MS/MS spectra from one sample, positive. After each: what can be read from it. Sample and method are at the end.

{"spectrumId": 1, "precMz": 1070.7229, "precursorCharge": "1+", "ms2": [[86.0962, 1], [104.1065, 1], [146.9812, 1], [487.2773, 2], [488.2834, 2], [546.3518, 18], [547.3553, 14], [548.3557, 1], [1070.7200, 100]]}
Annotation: Unassigned.

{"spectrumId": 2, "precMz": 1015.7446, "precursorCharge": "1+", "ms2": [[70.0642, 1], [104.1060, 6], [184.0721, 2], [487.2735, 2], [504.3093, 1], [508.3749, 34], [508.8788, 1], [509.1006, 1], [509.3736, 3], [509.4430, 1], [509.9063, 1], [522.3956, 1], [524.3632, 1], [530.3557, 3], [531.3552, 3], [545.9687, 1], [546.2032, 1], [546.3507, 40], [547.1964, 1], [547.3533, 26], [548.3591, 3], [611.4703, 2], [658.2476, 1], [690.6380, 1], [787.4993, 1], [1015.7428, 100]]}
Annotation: No annotation.

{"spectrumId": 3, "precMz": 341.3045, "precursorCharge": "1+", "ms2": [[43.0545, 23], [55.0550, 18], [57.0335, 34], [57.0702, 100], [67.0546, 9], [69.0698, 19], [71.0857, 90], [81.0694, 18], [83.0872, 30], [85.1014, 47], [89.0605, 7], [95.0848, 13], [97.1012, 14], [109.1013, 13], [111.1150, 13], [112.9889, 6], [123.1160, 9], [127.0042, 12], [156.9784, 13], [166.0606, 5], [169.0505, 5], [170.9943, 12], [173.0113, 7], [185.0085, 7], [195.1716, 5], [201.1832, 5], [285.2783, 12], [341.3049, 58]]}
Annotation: Ion formula C21H41O3+; adduct and structure open. Estimated probability 1.00.

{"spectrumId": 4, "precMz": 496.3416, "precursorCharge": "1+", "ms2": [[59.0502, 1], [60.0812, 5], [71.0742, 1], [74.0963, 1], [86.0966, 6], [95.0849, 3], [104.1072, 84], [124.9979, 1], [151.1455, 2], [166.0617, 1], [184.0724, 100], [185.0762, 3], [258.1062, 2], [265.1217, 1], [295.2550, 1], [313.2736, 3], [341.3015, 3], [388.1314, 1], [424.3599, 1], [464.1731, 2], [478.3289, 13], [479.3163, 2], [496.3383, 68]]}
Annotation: Lipid LPC 16:0 (C24H50NO7P, [M+H]+), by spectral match. The spectrum gives chain length, not branching or attachment site.

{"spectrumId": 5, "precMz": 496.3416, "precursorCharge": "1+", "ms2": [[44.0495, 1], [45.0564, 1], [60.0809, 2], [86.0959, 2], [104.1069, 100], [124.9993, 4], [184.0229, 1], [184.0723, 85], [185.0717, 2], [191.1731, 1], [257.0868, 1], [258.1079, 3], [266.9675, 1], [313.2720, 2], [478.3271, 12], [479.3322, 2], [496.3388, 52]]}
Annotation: Lipid: LPC 16:0 (C24H50NO7P, [M+H]+). Branching and the place of the chain on the backbone are not determined.

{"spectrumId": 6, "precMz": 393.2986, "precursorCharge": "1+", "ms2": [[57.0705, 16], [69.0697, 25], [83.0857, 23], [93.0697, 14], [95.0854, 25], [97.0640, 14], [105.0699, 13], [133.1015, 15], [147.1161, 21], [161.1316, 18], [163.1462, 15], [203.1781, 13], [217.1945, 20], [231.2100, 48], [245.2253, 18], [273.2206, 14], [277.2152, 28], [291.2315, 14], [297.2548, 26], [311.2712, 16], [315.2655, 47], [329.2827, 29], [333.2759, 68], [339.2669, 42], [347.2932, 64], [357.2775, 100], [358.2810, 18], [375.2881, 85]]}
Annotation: Ion formula C24H41O4+; adduct and structure open. Estimated probability 0.99.

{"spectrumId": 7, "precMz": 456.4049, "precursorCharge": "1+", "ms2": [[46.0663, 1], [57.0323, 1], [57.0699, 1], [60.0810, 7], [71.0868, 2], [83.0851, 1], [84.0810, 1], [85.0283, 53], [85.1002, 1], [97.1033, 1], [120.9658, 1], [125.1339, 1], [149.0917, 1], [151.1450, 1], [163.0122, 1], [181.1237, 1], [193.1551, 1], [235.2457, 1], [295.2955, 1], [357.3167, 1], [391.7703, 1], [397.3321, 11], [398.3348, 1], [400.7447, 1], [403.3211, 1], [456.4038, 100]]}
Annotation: Lipid: CAR 20:0 (C27H53NO4, [M+H]+).

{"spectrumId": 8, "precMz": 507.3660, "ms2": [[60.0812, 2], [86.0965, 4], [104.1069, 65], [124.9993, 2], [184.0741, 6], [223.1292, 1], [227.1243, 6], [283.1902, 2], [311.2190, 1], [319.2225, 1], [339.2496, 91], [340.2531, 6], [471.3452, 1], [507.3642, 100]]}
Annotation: Not annotated.

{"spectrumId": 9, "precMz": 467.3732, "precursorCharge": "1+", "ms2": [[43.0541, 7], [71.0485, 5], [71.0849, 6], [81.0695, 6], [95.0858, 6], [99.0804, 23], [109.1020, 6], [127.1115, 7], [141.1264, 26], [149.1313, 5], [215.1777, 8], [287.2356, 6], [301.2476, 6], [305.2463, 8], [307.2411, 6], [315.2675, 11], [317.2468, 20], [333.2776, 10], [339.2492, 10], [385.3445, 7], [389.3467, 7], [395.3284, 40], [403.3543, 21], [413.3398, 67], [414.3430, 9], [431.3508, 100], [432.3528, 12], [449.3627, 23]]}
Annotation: C28H51O5+; most likely C28H50O5 as [M+H]+. No structure assigned. Estimated probability 0.90.

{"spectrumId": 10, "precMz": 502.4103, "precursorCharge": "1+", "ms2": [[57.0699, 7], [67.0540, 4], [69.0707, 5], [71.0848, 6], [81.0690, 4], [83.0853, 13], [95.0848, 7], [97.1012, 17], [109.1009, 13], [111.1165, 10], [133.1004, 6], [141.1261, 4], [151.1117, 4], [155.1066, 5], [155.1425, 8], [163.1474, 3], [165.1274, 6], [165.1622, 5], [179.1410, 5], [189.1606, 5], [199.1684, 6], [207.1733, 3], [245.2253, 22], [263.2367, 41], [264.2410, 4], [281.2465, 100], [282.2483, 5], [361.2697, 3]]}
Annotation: C28H56NO6+; most likely C28H52O6 as [M+NH4]+. No structure assigned. Estimated probability 0.90.

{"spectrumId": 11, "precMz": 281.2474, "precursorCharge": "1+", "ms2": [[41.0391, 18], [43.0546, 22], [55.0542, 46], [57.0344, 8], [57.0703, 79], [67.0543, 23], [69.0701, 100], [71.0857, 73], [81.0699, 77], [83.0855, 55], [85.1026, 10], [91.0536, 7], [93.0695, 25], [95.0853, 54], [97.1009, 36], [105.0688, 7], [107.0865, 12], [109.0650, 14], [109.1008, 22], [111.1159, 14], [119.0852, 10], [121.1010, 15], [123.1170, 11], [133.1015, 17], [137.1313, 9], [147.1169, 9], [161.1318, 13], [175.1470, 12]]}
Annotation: Ion formula C18H33O2+; adduct and structure open. Class: Fatty Acyls. Estimated probability 1.00.

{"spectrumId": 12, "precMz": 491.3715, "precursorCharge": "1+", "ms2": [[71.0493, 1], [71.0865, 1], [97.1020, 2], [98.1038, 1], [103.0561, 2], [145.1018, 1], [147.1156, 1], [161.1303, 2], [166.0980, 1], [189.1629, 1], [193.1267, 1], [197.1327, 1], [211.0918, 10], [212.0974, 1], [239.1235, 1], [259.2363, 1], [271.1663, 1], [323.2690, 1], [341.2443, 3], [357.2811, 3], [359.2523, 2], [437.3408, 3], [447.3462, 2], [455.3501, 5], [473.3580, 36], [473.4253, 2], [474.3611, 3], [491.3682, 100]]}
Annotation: Not annotated.

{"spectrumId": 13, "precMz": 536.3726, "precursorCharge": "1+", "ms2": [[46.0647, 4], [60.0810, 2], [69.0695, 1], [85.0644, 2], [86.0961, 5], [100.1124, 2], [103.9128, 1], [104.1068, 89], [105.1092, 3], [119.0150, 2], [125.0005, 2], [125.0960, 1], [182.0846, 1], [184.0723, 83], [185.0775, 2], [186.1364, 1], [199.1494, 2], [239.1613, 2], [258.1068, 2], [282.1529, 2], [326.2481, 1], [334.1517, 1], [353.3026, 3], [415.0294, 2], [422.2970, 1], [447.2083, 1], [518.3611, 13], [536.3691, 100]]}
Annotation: [M+H]+ of LPC 19:1, C27H54NO7P (rule-based lipid annotation).

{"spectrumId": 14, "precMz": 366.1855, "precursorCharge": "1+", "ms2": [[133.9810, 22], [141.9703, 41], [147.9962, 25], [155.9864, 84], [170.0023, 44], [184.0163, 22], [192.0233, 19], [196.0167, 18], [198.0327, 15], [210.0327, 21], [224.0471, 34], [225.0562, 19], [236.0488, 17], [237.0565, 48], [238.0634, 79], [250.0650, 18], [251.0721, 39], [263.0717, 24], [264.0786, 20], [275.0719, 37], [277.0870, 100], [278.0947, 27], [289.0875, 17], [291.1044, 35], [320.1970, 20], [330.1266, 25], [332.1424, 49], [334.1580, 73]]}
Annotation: No confident match or formula.

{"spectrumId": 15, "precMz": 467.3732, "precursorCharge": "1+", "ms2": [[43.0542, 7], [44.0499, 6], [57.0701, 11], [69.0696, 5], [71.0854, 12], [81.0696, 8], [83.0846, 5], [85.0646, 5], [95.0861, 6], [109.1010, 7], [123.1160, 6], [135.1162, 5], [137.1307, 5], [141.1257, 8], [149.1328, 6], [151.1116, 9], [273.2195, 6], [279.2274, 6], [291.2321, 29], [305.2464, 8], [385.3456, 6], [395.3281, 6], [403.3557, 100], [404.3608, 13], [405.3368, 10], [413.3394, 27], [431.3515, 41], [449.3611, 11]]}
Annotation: C28H51O5+; most likely C28H50O5 as [M+H]+. No structure assigned. Estimated probability 0.83.

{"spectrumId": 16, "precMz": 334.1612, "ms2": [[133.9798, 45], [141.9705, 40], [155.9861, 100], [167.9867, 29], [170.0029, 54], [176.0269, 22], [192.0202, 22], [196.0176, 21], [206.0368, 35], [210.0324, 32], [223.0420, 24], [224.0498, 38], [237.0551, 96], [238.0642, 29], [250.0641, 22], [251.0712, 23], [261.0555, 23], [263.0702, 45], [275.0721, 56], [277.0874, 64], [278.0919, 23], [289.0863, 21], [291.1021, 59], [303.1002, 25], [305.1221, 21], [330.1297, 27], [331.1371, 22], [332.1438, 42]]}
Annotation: Not annotated.

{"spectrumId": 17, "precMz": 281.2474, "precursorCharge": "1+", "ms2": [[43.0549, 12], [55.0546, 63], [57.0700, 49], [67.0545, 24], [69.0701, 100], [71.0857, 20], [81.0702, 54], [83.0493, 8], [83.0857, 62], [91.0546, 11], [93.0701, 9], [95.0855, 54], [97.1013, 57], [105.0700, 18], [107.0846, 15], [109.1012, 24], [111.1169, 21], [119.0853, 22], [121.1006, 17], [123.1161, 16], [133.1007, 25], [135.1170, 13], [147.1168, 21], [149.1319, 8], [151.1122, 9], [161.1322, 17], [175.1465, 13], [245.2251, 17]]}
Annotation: Ion formula C18H33O2+; adduct and structure open. Class: Fatty Acyls. Estimated probability 1.00.

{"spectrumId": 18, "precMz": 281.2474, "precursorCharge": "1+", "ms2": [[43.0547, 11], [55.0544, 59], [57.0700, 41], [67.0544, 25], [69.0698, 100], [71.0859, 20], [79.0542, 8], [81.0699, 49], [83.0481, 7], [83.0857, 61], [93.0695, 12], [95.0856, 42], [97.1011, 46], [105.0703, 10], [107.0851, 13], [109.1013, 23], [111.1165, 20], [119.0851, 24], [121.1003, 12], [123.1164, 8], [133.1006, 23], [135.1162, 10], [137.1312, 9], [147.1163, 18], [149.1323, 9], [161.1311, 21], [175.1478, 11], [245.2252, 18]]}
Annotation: Ion formula C18H33O2+; adduct and structure open. Estimated probability 1.00.

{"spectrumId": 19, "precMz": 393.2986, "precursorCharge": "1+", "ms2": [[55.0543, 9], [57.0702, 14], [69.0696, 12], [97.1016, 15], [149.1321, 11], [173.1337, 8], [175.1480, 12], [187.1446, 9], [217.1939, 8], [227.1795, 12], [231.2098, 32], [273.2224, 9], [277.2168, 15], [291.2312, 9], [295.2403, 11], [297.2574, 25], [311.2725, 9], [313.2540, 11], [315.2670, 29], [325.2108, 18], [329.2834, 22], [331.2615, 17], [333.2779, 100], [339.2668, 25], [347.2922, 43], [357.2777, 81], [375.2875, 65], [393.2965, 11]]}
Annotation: Ion formula C24H41O4+; adduct and structure open. Estimated probability 0.99.

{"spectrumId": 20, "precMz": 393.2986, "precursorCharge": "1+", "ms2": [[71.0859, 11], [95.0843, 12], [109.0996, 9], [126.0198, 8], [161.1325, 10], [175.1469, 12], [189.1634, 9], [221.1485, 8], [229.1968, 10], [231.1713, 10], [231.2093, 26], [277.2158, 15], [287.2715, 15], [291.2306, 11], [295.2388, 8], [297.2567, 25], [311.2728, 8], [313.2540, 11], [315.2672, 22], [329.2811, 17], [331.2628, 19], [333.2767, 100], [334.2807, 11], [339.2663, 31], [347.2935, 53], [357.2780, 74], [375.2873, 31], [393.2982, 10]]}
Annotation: Ion formula C24H41O4+; adduct and structure open. Estimated probability 0.99.

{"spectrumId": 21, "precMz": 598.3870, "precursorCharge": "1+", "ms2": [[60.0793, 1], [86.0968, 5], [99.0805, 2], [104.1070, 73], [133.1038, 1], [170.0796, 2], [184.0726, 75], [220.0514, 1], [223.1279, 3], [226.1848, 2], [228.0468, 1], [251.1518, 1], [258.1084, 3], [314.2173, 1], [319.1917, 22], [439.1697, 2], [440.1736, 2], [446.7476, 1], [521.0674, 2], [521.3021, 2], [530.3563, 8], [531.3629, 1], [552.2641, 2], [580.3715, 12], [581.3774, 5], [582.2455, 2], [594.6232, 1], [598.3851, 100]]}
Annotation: Lipid: LPC 24:5 (C32H56NO7P, [M+H]+).

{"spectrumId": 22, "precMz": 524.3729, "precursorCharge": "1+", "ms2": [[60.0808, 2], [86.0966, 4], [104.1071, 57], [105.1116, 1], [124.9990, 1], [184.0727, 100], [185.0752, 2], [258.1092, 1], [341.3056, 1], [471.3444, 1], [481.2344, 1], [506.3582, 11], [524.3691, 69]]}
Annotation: Lipid: LPC 18:0 (C26H54NO7P, [M+H]+). The spectrum gives chain length, not branching or attachment site.

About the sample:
Organism: Homo sapiens
MS platform: 6545 Q-TOF LC/MS
Study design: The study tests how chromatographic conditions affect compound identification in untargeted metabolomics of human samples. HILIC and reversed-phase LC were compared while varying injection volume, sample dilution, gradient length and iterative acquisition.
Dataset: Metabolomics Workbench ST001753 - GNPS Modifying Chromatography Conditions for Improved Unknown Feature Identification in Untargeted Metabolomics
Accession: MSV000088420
